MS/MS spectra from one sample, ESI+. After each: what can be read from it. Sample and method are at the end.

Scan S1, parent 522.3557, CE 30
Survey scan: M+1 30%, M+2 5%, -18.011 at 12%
60.0818 5 "C3H10N+", 86.0973 12 "C5H12N+", 98.8696 1, 104.1076 75 "C5H14NO+", 184.0735 100 "C5H15NO4P+", 194.9081 2, 258.1120 2, 305.3056 2, 339.2889 2, 504.3435 5, 522.3568 11 "C26H53NO7P+ precursor".
Assignment: [M+H]+ of LPC 18:1, C26H52NO7P (rule-based lipid annotation). Eluted at 94 s.

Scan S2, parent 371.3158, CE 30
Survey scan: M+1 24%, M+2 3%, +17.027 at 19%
55.0553 4 "C4H7+", 57.0710 19 "C4H9+ from *CCCC", 71.0865 26 "C5H11+", 83.0500 5 "C5H7O+", 101.0604 50 "C5H9O2+", 111.0446 43 "C6H7O2+", 129.0549 100 "C6H9O3+", 147.0654 49 "C6H11O4+", 249.9774 3, 300.2696 3.
Assignment: [M+H]+ of Di(2-ethylhexyl) adipate (C22H42O4); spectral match. CCCCC(CC)COC(=O)CCCCC(=O)OCC(CC)CCCC. Eluted at 92 s.

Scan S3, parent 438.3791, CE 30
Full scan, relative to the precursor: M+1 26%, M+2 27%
53.9021 11, 57.0708 13 "C4H9+", 66.0344 11, 71.0864 26 "C5H11+", 89.0605 100, 95.0778 12, 133.0860 71, 239.1487 37, 266.2846 19.
Assignment: Ion C23H52NO6+, likely [M+NH4]+ of C23H48O6; structure open. Class: Organooxygen compounds. Eluted at 94 s.
Structure candidates for C23H48O6 [M+NH4]+, most likely first: 0.30 2-[2-[2-[2-(2-tridecoxyethoxy)ethoxy]ethoxy]ethoxy]ethanol, CCCCCCCCCCCCCOCCOCCOCCOCCOCCO; 0.70 other

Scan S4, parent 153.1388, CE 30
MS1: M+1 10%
93.0701 1 "C7H9+ (loss of C2H8N2)", 97.0769 1 "C5H9N2+ (loss of C4H8)", 111.0809 1, 123.0919 1 "C7H11N2+ (loss of C2H6)", 124.0998 3, 153.1388 100 "C9H17N2+ precursor".
Assignment: Composition C9H17N2+; not identified further. Eluted at 96 s.

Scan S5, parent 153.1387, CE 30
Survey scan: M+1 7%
78.8740 1, 83.0609 1 "C4H7N2+ (loss of C5H10)", 93.0702 1 "C7H9+ (loss of C2H8N2)", 97.0763 1 "C5H9N2+ (loss of C4H8)", 110.0840 1, 111.0807 2, 123.0928 1 "C7H11N2+ (loss of C2H6)", 124.1002 3, 153.1388 100 "C9H17N2+ precursor".
Assignment: Composition C9H17N2+; not identified further. Eluted at 105 s.

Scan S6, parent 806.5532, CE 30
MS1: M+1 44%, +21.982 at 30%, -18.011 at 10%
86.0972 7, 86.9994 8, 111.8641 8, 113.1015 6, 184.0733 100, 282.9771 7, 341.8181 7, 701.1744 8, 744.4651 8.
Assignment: Not annotated. Eluted at 107 s.

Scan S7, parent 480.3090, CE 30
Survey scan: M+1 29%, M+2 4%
62.0609 21 "C2H8NO+", 95.0868 6 "C7H11+", 97.1022 8 "C7H13+", 104.1078 17, 132.8259 9, 199.2475 7, 217.8219 7, 222.7478 7, 303.3497 9, 307.2802 7, 308.2941 8, 339.2896 100, 377.8768 7.
Assignment: lysophosphatidylethanolamine; LPE 18:1; C23H46NO7P; [M+H]+. Double-bond position and branching are not determined. Eluted at 96 s.

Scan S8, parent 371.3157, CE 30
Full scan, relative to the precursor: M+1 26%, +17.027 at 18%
55.0554 4 "C4H7+", 57.0710 17 "C4H9+ from *CCCC", 71.0866 22 "C5H11+", 71.9852 3, 78.9457 3, 83.0500 4 "C5H7O+", 91.0577 4, 101.0604 40 "C5H9O2+", 111.0446 48 "C6H7O2+", 129.0549 100 "C6H9O3+", 143.1861 4, 147.0653 56 "C6H11O4+", 208.8145 3, 268.2634 6.
Assignment: C22H42O4, seen as [M+H]+. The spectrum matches Di(2-ethylhexyl) adipate, CCCCC(CC)COC(=O)CCCCC(=O)OCC(CC)CCCC (MSI level 2). Eluted at 102 s.

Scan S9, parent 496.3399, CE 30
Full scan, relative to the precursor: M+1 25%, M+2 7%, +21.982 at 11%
86.0972 12 "C5H12N+", 92.9048 10, 104.1074 72 "C5H14NO+", 117.1439 9, 117.9044 12, 119.8987 10, 184.0731 100 "C9H12O4+•", 280.9930 11.
Assignment: [M+H]+ of LPC 16:0, C24H50NO7P (rule-based lipid annotation). Eluted at 97 s.

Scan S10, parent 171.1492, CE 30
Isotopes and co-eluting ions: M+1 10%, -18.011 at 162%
65.0774 3, 72.0454 34 "C3H6NO+ (loss of C6H13N)", 83.0864 13 "C6H11+ (loss of C3H8N2O)", 89.0717 77 "C3H9N2O+ (loss of C6H10)", 130.1593 4, 171.1494 100 "C9H19N2O+ precursor".
Assignment: Ion C9H19N2O+, likely [M+H]+ of C9H18N2O; structure open. Eluted at 94 s.
Structure candidates for C9H18N2O [M+H]+, most likely first: 0.36 3-Cyclohexyl-1,1-dimethylurea, CN(C)C(=O)NC1CCCCC1; 0.64 other

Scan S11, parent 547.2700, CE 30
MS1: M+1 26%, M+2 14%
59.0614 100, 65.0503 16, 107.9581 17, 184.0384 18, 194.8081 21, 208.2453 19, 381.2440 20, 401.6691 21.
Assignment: Unknown. Eluted at 100 s.

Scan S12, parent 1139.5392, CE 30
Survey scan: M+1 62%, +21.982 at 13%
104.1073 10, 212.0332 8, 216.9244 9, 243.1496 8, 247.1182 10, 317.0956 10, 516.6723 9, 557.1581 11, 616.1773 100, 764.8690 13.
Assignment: No annotation. Eluted at 106 s.

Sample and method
Species: Homo sapiens
MS platform: Thermo Q Exactive Orbitrap
Sample: clinical group: healthy control; method: reversed-phase C18, positive mode; material: whole blood; extract: methanol; chromatography: Reversed phase; Phenomenex Kinetex C18 (30 x 2.1mm,1.7um); sample source: Whole blood
Study: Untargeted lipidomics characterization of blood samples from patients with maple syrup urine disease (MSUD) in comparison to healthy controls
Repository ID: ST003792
